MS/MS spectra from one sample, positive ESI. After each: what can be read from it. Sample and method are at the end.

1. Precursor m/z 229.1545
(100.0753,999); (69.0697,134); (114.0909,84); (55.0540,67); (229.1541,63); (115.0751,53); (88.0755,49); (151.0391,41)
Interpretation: Ion formula probably C11H21N2O3+. (p = 0.81). RT 54.2 min.
Assigned peaks: 55.0540 C4H7+; 69.0697 C5H9+; 88.0755 C4H10NO+; 100.0753 C5H10NO+; 114.0909 C6H12NO+; 115.0751 C6H11O2+; 229.1541 precursor

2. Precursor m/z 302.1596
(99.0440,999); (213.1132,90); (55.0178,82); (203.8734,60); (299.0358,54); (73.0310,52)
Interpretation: C14H24NO6+; most likely C14H20O6 as [M+NH4]+. No structure assigned. (p = 0.96). RT 54.2 min.
Assigned peaks: 55.0178 C3H3O+; 99.0440 C5H7O2+

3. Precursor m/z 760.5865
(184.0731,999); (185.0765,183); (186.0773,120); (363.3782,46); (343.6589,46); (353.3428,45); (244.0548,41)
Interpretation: PC 34:1, C42H82NO8P, [M+H]+; phosphatidylcholine by its class-specific fragments. RT 54.2 min.
Assigned peaks: 184.0731 C5H15NO4P+

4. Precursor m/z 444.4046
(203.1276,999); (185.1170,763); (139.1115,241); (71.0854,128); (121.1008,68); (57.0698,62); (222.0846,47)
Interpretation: C26H54NO4+; most likely C26H50O4 as [M+NH4]+. No structure assigned. (p = 0.96). RT 54.3 min.
Ranked candidates for C26H50O4 [M+NH4]+: bis (2ethylhexyl) sebacate, CCCCC(CC)COC(=O)CCCCCCCCC(=O)OCC(CC)CCCC, p=22%; Dioctyl sebacate, CCCCCCCCOC(=O)CCCCCCCCC(=O)OCCCCCCCC, p=8%; not listed, p=70%
Assigned peaks: 57.0698 C4H9+; 71.0854 C5H11+; 121.1008 C9H13+; 139.1115 C9H15O+; 185.1170 C10H17O3+; 203.1276 C10H19O4+

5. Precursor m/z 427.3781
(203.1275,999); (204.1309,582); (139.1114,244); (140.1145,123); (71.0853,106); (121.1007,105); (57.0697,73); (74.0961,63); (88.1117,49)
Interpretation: C26H51O4+; most likely C26H50O4 as [M+H]+. No structure assigned. Class: Fatty Acyls. (p = 0.99). RT 54.3 min.
Ranked candidates for C26H50O4 [M+H]+: bis (2ethylhexyl) sebacate, CCCCC(CC)COC(=O)CCCCCCCCC(=O)OCC(CC)CCCC, p=30%; Dioctyl sebacate, CCCCCCCCOC(=O)CCCCCCCCC(=O)OCCCCCCCC, p=18%; bis(6-methylheptyl) decanedioate, CC(C)CCCCCOC(=O)CCCCCCCCC(=O)OCCCCCC(C)C, p=5%; bis(2-ethylhexyl) 2-ethyloctanedioate, CCCCC(CC)COC(=O)CCCCCC(CC)C(=O)OCC(CC)CCCC, p=4%; not listed, p=43%
Assigned peaks: 57.0697 C4H9+; 71.0853 C5H11+; 121.1007 C9H13+; 139.1114 C9H15O+; 203.1275 C10H19O4+

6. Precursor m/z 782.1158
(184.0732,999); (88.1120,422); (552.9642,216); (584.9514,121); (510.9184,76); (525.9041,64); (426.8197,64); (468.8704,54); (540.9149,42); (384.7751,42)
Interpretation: Unknown. RT 54.3 min.

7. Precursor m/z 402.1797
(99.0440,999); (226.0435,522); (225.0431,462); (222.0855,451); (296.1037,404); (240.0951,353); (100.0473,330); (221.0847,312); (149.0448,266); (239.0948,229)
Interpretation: No annotation. RT 54.3 min.

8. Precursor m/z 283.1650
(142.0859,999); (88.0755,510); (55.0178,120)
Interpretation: Ion formula probably C14H23N2O4+. (p = 0.74). RT 54.3 min.
Assigned peaks: 55.0178 C3H3O+; 88.0755 C4H10NO+; 142.0859 C7H12NO2+

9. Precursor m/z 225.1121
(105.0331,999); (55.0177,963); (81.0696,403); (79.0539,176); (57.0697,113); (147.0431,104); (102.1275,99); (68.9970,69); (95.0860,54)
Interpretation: C12H17O4+; most likely C12H16O4 as [M+H]+. No structure assigned. (p = 0.93). RT 54.3 min.
Ranked candidates for C12H16O4 [M+H]+: (2-prop-2-enoyloxycyclohexyl) prop-2-enoate, C=CC(=O)OC1CCCCC1OC(=O)C=C, p=10%; (4-prop-2-enoyloxycyclohexyl) prop-2-enoate, C=CC(=O)OC1CCC(OC(=O)C=C)CC1, p=8%; (3-prop-2-enoyloxycyclohexyl) prop-2-enoate, C=CC(=O)OC1CCCC(OC(=O)C=C)C1, p=3%; not listed, p=79%
Assigned peaks: 55.0177 C3H3O+; 57.0697 C4H9+; 68.9970 C3HO2+; 79.0539 C6H7+; 81.0696 C6H9+; 95.0860 C7H11+; 105.0331 C7H5O+; 147.0431 C9H7O2+ loss of C3H10O2

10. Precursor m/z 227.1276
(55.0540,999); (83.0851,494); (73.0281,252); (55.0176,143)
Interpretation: The ion is C12H19O4+. (p = 1.00). RT 54.3 min.
Assigned peaks: 55.0176 C3H3O+; 55.0540 C4H7+; 73.0281 C3H5O2+; 83.0851 C6H11+

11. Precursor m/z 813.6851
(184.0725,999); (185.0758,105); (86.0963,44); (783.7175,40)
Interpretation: SM 42:2;O2, C47H93N2O6P, [M+H]+; sphingomyelin by its class-specific fragments. RT 54.4 min.
Assigned peaks: 86.0963 C5H12N+; 184.0725 C5H15NO4P+

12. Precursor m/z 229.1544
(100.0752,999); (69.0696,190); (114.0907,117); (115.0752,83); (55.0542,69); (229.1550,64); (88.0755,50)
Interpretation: Ion formula probably C11H21N2O3+. (p = 0.81). RT 54.4 min.
Assigned peaks: 55.0542 C4H7+; 69.0696 C5H9+; 88.0755 C4H10NO+; 100.0752 C5H10NO+; 114.0907 C6H12NO+; 115.0752 C6H11O2+; 229.1550 precursor

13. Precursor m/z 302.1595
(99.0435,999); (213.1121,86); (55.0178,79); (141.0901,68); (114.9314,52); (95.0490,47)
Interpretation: The ion is C14H24NO6+. (p = 0.99). RT 54.4 min.
Assigned peaks: 55.0178 C3H3O+; 95.0490 C6H7O+; 99.0435 C5H7O2+; 141.0901 C8H13O2+; 213.1121 C11H17O4+ loss of C3H7NO2

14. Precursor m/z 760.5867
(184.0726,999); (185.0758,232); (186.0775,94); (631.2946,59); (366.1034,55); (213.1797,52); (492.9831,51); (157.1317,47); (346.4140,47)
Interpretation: PC 34:1, C42H82NO8P, [M+H]+; phosphatidylcholine by its class-specific fragments. RT 54.5 min.
Assigned peaks: 184.0726 C5H15NO4P+

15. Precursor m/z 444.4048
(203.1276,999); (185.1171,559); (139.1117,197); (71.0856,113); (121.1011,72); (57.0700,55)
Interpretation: C26H54NO4+; most likely C26H50O4 as [M+NH4]+. No structure assigned. (p = 0.96). RT 54.5 min.
Ranked candidates for C26H50O4 [M+NH4]+: bis (2ethylhexyl) sebacate, CCCCC(CC)COC(=O)CCCCCCCCC(=O)OCC(CC)CCCC, p=22%; Dioctyl sebacate, CCCCCCCCOC(=O)CCCCCCCCC(=O)OCCCCCCCC, p=8%; not listed, p=70%
Assigned peaks: 57.0700 C4H9+; 71.0856 C5H11+; 121.1011 C9H13+; 139.1117 C9H15O+; 185.1171 C10H17O3+; 203.1276 C10H19O4+

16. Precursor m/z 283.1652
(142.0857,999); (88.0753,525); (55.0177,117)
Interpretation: Ion formula probably C14H23N2O4+. (p = 0.74). RT 54.5 min.
Assigned peaks: 55.0177 C3H3O+; 88.0753 C4H10NO+; 142.0857 C7H12NO2+

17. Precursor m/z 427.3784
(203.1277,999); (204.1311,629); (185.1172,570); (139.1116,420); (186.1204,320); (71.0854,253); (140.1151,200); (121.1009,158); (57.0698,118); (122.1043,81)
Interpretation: C26H51O4+; most likely C26H50O4 as [M+H]+. No structure assigned. Class: Fatty Acyls. (p = 0.99). RT 54.5 min.
Ranked candidates for C26H50O4 [M+H]+: bis (2ethylhexyl) sebacate, CCCCC(CC)COC(=O)CCCCCCCCC(=O)OCC(CC)CCCC, p=10%; Dioctyl sebacate, CCCCCCCCOC(=O)CCCCCCCCC(=O)OCCCCCCCC, p=10%; bis(6-methylheptyl) decanedioate, CC(C)CCCCCOC(=O)CCCCCCCCC(=O)OCCCCCC(C)C, p=3%; not listed, p=77%
Assigned peaks: 57.0698 C4H9+; 71.0854 C5H11+; 121.1009 C9H13+; 139.1116 C9H15O+; 185.1172 C10H17O3+; 203.1277 C10H19O4+

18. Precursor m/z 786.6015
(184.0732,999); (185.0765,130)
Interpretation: Level 3: PC 36:2 | C44H84NO8P | [M+H]+. Only the total of carbons and double bonds is known. RT 54.6 min.
Assigned peaks: 184.0732 C5H15NO4P+

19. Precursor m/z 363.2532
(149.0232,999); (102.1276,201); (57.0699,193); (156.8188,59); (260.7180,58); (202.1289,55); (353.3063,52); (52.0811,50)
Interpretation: The ion is C22H35O4+. (p = 0.90). RT 54.6 min.
Ranked candidates for C22H34O4 [M+H]+: Diisoheptyl phthalate, CC(C)CCCCOC(=O)c1ccccc1C(=O)OCCCCC(C)C, p=17%; Diheptyl phthalate, CCCCCCCOC(=O)c1ccccc1C(=O)OCCCCCCC, p=16%; 2-tetradecoxycarbonylbenzoic acid, CCCCCCCCCCCCCCOC(=O)c1ccccc1C(=O)O, p=5%; 2-(12-methyltridecoxycarbonyl)benzoic acid, CC(C)CCCCCCCCCCCOC(=O)c1ccccc1C(=O)O, p=4%; 2-O-nonyl 1-O-pentyl benzene-1,2-dicarboxylate, CCCCCCCCCOC(=O)c1ccccc1C(=O)OCCCCC, p=4%; not listed, p=54%
Assigned peaks: 57.0699 C4H9+; 149.0232 C8H5O3+

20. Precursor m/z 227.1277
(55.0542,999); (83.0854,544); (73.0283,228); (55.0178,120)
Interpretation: The ion is C12H19O4+. (p = 1.00). RT 54.6 min.
Assigned peaks: 55.0178 C3H3O+; 55.0542 C4H7+; 73.0283 C3H5O2+; 83.0854 C6H11+

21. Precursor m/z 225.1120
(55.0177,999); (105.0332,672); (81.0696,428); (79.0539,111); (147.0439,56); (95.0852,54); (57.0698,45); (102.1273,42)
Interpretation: The ion is C12H17O4+. (p = 0.99). RT 54.6 min.
Assigned peaks: 55.0177 C3H3O+; 57.0698 C4H9+; 79.0539 C6H7+; 81.0696 C6H9+; 95.0852 C7H11+; 105.0332 C7H5O+; 147.0439 C9H7O2+ loss of C3H10O2

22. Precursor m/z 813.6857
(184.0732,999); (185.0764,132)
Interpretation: sphingomyelin; SM 42:2;O2; C47H93N2O6P; [M+H]+. RT 54.6 min.
Assigned peaks: 184.0732 C5H15NO4P+

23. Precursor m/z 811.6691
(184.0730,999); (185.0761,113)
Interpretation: Lipid: SM 42:3;O2 (C47H91N2O6P, [M+H]+). RT 54.7 min.
Assigned peaks: 184.0730 C5H15NO4P+

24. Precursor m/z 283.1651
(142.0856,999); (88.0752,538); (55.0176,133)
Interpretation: Ion formula probably C14H23N2O4+. (p = 0.74). RT 54.7 min.
Assigned peaks: 55.0176 C3H3O+; 88.0752 C4H10NO+; 142.0856 C7H12NO2+

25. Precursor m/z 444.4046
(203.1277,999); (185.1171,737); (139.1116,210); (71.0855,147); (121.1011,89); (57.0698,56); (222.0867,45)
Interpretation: The ion is C26H54NO4+. (p = 1.00). RT 54.7 min.
Assigned peaks: 57.0698 C4H9+; 71.0855 C5H11+; 121.1011 C9H13+; 139.1116 C9H15O+; 185.1171 C10H17O3+; 203.1277 C10H19O4+

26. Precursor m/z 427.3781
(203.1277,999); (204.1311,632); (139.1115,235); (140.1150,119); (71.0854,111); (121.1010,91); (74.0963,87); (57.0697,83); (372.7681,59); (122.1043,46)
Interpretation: C26H51O4+; most likely C26H50O4 as [M+H]+. No structure assigned. (p = 0.99). RT 54.7 min.
Ranked candidates for C26H50O4 [M+H]+: bis (2ethylhexyl) sebacate, CCCCC(CC)COC(=O)CCCCCCCCC(=O)OCC(CC)CCCC, p=30%; Dioctyl sebacate, CCCCCCCCOC(=O)CCCCCCCCC(=O)OCCCCCCCC, p=18%; bis(6-methylheptyl) decanedioate, CC(C)CCCCCOC(=O)CCCCCCCCC(=O)OCCCCCC(C)C, p=5%; bis(2-ethylhexyl) 2-ethyloctanedioate, CCCCC(CC)COC(=O)CCCCCC(CC)C(=O)OCC(CC)CCCC, p=4%; not listed, p=43%
Assigned peaks: 57.0697 C4H9+; 71.0854 C5H11+; 121.1010 C9H13+; 139.1115 C9H15O+; 203.1277 C10H19O4+

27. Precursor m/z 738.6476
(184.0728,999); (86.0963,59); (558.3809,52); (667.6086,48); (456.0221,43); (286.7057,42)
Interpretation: Unassigned. RT 54.8 min.

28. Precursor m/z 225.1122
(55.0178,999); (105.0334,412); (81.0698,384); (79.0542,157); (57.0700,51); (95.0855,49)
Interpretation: The ion is C12H17O4+. (p = 0.99). RT 54.8 min.
Assigned peaks: 55.0178 C3H3O+; 57.0700 C4H9+; 79.0542 C6H7+; 81.0698 C6H9+; 95.0855 C7H11+; 105.0334 C7H5O+

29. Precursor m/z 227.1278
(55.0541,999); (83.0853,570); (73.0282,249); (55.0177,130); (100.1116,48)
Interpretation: The ion is C12H19O4+. (p = 1.00). RT 54.8 min.
Assigned peaks: 55.0177 C3H3O+; 55.0541 C4H7+; 73.0282 C3H5O2+; 83.0853 C6H11+

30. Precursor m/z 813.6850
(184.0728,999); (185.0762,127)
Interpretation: Lipid SM 42:2;O2 (C47H93N2O6P, [M+H]+); chains and positions are not fixed. (p = 0.94). RT 54.8 min.
Assigned peaks: 184.0728 C5H15NO4P+

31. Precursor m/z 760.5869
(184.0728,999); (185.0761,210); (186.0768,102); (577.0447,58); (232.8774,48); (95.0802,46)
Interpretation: Level 3: PC 34:1 | C42H82NO8P | [M+H]+. RT 54.8 min.
Assigned peaks: 184.0728 C5H15NO4P+

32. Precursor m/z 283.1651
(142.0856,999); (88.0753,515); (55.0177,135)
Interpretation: Ion formula probably C14H23N2O4+. (p = 0.74). RT 54.9 min.
Assigned peaks: 55.0177 C3H3O+; 88.0753 C4H10NO+; 142.0856 C7H12NO2+

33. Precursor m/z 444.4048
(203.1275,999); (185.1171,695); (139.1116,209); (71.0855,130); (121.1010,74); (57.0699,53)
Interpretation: C26H54NO4+; most likely C26H50O4 as [M+NH4]+. No structure assigned. (p = 0.96). RT 54.9 min.
Ranked candidates for C26H50O4 [M+NH4]+: bis (2ethylhexyl) sebacate, CCCCC(CC)COC(=O)CCCCCCCCC(=O)OCC(CC)CCCC, p=22%; Dioctyl sebacate, CCCCCCCCOC(=O)CCCCCCCCC(=O)OCCCCCCCC, p=8%; not listed, p=70%
Assigned peaks: 57.0699 C4H9+; 71.0855 C5H11+; 121.1010 C9H13+; 139.1116 C9H15O+; 185.1171 C10H17O3+; 203.1275 C10H19O4+

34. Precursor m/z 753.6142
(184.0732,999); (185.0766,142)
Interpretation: No annotation. RT 55.0 min.

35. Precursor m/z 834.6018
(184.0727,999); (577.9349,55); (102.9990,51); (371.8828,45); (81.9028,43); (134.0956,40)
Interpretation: phosphatidylcholine; PC 40:6; C48H84NO8P; [M+H]+. RT 55.0 min.
Assigned peaks: 134.0956 C9H12N+; 184.0727 C5H15NO4P+

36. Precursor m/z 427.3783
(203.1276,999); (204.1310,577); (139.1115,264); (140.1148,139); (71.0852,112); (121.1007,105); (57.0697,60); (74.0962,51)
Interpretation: C26H51O4+; most likely C26H50O4 as [M+H]+. No structure assigned. (p = 0.99). RT 55.0 min.
Ranked candidates for C26H50O4 [M+H]+: bis (2ethylhexyl) sebacate, CCCCC(CC)COC(=O)CCCCCCCCC(=O)OCC(CC)CCCC, p=30%; Dioctyl sebacate, CCCCCCCCOC(=O)CCCCCCCCC(=O)OCCCCCCCC, p=18%; bis(6-methylheptyl) decanedioate, CC(C)CCCCCOC(=O)CCCCCCCCC(=O)OCCCCCC(C)C, p=5%; bis(2-ethylhexyl) 2-ethyloctanedioate, CCCCC(CC)COC(=O)CCCCCC(CC)C(=O)OCC(CC)CCCC, p=4%; not listed, p=43%
Assigned peaks: 57.0697 C4H9+; 71.0852 C5H11+; 121.1007 C9H13+; 139.1115 C9H15O+; 203.1276 C10H19O4+

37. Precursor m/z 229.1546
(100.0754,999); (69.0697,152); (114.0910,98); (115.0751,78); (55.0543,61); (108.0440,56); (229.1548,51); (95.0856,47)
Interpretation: Ion formula probably C11H21N2O3+. (p = 0.81). RT 55.0 min.
Assigned peaks: 55.0543 C4H7+; 69.0697 C5H9+; 95.0856 C7H11+; 100.0754 C5H10NO+; 108.0440 C6H6NO+; 114.0910 C6H12NO+; 115.0751 C6H11O2+; 229.1548 precursor

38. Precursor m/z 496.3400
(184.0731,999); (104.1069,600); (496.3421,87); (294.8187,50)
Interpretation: The ion is C24H51NO7P+. Class: Glycerophospholipids. (p = 1.00). RT 55.0 min.
Assigned peaks: 104.1069 C5H14NO+; 184.0731 C5H15NO4P+; 496.3421 precursor

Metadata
Source: Homo sapiens
Instrument: Orbitrap Eclipse
Run details: material: plasma (NIST SRM 1950 reference material)
Title: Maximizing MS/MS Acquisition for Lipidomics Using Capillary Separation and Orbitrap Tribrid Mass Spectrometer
Tags: lipidomics, nanoLC, tribrid instrument
Repository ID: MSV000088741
